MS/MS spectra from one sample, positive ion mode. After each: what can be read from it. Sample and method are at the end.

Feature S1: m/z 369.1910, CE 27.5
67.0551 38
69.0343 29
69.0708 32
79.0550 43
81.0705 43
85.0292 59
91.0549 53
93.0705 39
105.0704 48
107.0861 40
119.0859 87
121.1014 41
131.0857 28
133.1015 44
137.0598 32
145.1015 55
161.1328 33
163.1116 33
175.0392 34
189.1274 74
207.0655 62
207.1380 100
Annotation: Main product ions: 207.1380 C13H19O2+, 119.0859 C9H11+. Level 3: related to the [M+H]+ ion of 3,5,5-Trimethyl-4-[3-(beta-D-glucopyranosyloxy)butyl]-2-cyclohexene-1-one, CC1=CC(=O)CC(C)(C)C1CCC(C)OC1OC(CO)C(O)C(O)C1O, with -H4 (-4.0313 Da). That gives C19H28O7 ([M+H]+). The formula is firmer than the structure.

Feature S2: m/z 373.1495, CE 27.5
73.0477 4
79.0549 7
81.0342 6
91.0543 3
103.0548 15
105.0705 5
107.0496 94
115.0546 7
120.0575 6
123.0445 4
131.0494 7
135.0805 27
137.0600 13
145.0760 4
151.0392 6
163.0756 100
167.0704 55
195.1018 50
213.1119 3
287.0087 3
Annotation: Fragment formulas: 195.1018 C11H15O3+, 167.0704 C9H11O3+, 163.0756 C10H11O2+, 135.0805 C9H11O+, 107.0496 C7H7O+, 103.0548 C8H7+. Likely formula C17H24O9 ([M+H]+, ion C17H25O9+).

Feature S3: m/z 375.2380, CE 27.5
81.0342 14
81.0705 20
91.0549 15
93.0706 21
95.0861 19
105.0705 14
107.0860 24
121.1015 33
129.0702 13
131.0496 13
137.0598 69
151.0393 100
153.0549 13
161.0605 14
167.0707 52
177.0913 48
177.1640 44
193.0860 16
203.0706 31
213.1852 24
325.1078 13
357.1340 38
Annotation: Fragments: 151.0393 C8H7O3+, 137.0598 C8H9O2+. Likely formula C19H34O7 ([M+H]+, ion C19H35O7+).

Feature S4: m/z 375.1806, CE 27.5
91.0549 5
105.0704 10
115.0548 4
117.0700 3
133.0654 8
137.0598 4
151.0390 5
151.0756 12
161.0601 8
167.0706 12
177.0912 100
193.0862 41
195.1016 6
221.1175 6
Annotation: Fragment formulas: 193.0862 C11H13O3+, 177.0912 C11H13O2+, 167.0706 C9H11O3+, 151.0756 C9H11O2+. The ion is C21H27O6+.

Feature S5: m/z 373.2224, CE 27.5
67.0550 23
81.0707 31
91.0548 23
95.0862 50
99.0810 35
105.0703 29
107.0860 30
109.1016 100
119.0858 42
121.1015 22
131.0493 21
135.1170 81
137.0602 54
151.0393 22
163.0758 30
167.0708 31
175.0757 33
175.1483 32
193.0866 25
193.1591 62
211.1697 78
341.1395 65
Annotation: Main product ions: 135.1170 C10H15+, 109.1016 C8H13+. Likely formula C19H32O7 ([M+H]+, ion C19H33O7+).

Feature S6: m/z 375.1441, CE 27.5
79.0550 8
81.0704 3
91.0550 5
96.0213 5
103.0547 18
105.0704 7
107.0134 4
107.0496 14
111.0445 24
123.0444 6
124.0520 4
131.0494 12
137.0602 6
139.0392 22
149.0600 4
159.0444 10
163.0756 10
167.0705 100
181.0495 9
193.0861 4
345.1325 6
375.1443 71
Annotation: Assigned ions: 167.0705 C9H11O3+, 139.0392 C7H7O3+, 111.0445 C6H7O2+, 103.0547 C8H7+. Likely formula C20H22O7 ([M+H]+, ion C20H23O7+).

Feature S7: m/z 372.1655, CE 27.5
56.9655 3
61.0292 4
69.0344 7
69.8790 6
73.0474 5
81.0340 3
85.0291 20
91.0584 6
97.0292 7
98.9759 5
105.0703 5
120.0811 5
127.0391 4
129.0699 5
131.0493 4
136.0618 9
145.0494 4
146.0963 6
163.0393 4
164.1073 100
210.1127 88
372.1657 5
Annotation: Main product ions: 210.1127 C11H16NO3+, 164.1073 C10H14NO+, 85.0291 C4H5O2+. Likely formula C17H25NO8 ([M+H]+, ion C17H26NO8+). Likely class: Carboxylic acids and derivatives.
Chance of each structure for C17H25NO8 [M+H]+: O=C(O)C(Cc1ccccc1)NCCOC1OC(CO)C(O)C(O)C1O (in silico) (0.21) | none of these (0.79)

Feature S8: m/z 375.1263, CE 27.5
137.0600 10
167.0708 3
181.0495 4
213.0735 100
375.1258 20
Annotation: Fragments: 213.0735 C8H14NaO5+, 137.0600 C8H9O2+. Likely formula C14H24O10 ([M+Na]+, ion C14H24NaO10+).

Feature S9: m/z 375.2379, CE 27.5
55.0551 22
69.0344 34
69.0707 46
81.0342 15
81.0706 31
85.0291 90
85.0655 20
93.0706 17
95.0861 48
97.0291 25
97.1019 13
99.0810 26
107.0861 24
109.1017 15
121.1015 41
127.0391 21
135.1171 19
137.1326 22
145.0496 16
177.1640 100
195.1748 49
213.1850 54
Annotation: Assigned ions: 213.1850 C13H25O2+, 195.1748 C13H23O+, 177.1640 C13H21+, 85.0291 C4H5O2+. The ion is C19H35O7+.

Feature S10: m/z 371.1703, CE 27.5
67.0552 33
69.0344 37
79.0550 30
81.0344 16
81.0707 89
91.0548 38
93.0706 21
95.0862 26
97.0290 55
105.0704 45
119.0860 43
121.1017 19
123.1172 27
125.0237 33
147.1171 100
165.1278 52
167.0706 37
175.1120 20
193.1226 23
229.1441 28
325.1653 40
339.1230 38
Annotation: Assigned ions: 165.1278 C11H17O+, 147.1171 C11H15+, 119.0860 C9H11+, 105.0704 C8H9+, 97.0290 C5H5O2+, 81.0707 C6H9+. The ion is C18H27O8+.

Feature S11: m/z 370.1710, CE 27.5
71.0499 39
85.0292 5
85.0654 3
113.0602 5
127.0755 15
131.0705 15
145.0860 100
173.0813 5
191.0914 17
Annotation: Fragments: 191.0914 C8H15O5+, 145.0860 C7H13O3+, 71.0499 C4H7O+. Likely formula C14H24O10 ([M+NH4]+, ion C14H28NO10+). Likely class: Fatty Acyls.

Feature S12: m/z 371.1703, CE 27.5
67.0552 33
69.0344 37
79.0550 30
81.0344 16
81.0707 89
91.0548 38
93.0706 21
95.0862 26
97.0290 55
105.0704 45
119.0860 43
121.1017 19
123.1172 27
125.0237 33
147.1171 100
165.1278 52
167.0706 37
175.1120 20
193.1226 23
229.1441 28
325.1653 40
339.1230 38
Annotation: Main product ions: 147.1171 C11H15+, 97.0290 C5H5O2+, 81.0707 C6H9+. The ion is C18H27O8+.

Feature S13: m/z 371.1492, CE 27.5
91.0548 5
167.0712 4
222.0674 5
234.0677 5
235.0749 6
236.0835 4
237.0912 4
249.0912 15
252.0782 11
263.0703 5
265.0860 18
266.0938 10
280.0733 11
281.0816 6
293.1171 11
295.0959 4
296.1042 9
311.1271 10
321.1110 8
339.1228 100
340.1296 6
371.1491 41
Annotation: Fragment formulas: 339.1228 C20H19O5+, 293.1171 C19H17O3+, 281.0816 C17H13O4+, 265.0860 C17H13O3+, 249.0912 C17H13O2+, 235.0749 C16H11O2+. The ion is C21H23O6+.

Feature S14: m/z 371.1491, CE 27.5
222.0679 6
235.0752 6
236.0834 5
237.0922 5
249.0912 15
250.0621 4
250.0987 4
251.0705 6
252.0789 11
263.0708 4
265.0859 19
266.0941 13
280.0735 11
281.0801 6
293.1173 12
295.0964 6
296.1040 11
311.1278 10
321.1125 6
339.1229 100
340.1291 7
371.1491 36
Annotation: The ion is C21H23O6+.

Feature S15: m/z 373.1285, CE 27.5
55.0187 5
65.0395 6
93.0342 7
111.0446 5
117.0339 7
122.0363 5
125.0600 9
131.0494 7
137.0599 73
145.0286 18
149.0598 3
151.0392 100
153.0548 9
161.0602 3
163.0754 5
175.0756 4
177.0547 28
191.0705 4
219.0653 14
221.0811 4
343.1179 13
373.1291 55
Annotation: Main product ions: 151.0392 C8H7O3+, 137.0599 C8H9O2+. The ion is C20H21O7+.

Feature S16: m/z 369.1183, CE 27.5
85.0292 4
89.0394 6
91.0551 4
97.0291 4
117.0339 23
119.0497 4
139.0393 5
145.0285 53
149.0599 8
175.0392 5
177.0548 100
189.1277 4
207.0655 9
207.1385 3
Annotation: Diagnostic: 177.0548 feruloyl acylium. Tentative: 4-Feruloylquinic acid (C17H20O9, [M+H]+), COc1cc(C=CC(=O)OC2C(O)CC(O)(C(=O)O)CC2O)ccc1O, or a close isomer. Alternative with the same formula: 3-O-Feruloylquinic acid (COc1cc(C=CC(=O)OC2CC(O)(C(=O)O)CC(O)C2O)ccc1O). Class: Organooxygen compounds.

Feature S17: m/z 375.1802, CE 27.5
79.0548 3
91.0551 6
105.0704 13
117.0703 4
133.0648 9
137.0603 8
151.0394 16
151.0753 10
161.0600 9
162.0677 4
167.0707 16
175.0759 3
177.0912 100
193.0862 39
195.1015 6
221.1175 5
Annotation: Peaks explained: 193.0862 C11H13O3+, 177.0912 C11H13O2+, 167.0707 C9H11O3+, 151.0753 C9H11O2+, 151.0394 C8H7O3+, 105.0704 C8H9+. The ion is C21H27O6+.

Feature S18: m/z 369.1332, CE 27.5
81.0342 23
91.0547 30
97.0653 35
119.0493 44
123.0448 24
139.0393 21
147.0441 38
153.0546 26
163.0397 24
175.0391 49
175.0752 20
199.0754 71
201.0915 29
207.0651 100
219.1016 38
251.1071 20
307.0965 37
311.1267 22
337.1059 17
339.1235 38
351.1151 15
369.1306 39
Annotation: Peaks explained: 339.1235 C20H19O5+, 207.0651 C11H11O4+, 199.0754 C13H11O2+, 175.0391 C10H7O3+, 147.0441 C9H7O2+, 119.0493 C8H7O+. Tentative composition C21H21O6+.

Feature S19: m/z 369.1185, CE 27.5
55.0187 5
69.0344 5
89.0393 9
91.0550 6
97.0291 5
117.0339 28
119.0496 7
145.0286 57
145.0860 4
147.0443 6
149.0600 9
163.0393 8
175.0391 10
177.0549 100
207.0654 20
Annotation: Fragments: 177.0549 C10H9O3+, 145.0286 C9H5O2+, 117.0339 C8H5O+. [M+H]+ of C17H20O9. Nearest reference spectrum 4-Feruloylquinic acid, c1(C=CC(=O)OC2C(O)CC(O)(C(=O)O)CC2O)ccc(O)c(OC)c1; the fit is partial, so an isomer is as likely. Alternative with the same formula: 3-O-Feruloylquinic acid (COc1cc(C=CC(=O)OC2CC(O)(C(=O)O)CC(O)C2O)ccc1O). Class: Organooxygen compounds.

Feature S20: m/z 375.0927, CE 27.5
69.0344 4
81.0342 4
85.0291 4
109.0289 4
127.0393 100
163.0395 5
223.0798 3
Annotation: Assigned ions: 163.0395 C9H7O3+, 127.0393 C6H7O3+, 85.0291 C4H5O2+, 81.0342 C5H5O+. Likely formula C15H18O11 ([M+H]+, ion C15H19O11+).
Chance of each structure for C15H18O11 [M+H]+: Cc1occc(=O)c1OC1OC(COC(=O)CC(=O)O)C(O)C(O)C1O (in silico) (0.20) | none of these (0.80)

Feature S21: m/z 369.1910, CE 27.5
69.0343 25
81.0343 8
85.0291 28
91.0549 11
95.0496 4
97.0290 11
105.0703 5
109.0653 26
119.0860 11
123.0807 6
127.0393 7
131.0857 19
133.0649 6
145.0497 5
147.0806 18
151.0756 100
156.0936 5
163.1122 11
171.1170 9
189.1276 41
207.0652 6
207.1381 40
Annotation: The ion is C19H29O7+.

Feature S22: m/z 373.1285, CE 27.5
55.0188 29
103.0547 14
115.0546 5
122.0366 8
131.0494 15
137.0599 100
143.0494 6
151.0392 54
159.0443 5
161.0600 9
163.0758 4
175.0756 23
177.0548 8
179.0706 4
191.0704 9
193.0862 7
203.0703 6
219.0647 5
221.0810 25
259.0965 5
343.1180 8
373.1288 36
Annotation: Peaks explained: 151.0392 C8H7O3+, 137.0599 C8H9O2+. Likely formula C20H20O7 ([M+H]+, ion C20H21O7+).

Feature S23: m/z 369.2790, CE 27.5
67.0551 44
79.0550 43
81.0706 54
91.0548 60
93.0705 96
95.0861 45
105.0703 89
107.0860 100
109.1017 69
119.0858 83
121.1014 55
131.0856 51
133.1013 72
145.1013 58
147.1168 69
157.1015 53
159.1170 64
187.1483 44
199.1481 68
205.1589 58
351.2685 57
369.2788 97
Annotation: Fragments: 107.0860 C8H11+, 105.0703 C8H9+, 93.0705 C7H9+. The ion is C25H37O2+. Likely class: Steroids and steroid derivatives.

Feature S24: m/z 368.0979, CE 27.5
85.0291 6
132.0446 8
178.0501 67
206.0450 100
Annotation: Main product ions: 206.0450 C10H8NO4+, 178.0501 C9H8NO3+, 132.0446 C8H6NO+. The ion is C16H18NO9+.

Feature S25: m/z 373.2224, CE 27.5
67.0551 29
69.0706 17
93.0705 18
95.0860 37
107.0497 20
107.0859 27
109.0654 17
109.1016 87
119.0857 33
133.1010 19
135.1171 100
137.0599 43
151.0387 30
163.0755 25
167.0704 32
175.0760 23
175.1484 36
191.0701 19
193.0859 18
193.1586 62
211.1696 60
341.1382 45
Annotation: Fragment formulas: 193.1586 C13H21O+, 135.1171 C10H15+, 109.1016 C8H13+. Likely formula C19H32O7 ([M+H]+, ion C19H33O7+).

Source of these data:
Study organism: Rosa multiflora
MS platform: Q Exactive
Study: Reference metabolome of Rosa multiflora, several tissues, redundant spectra removed
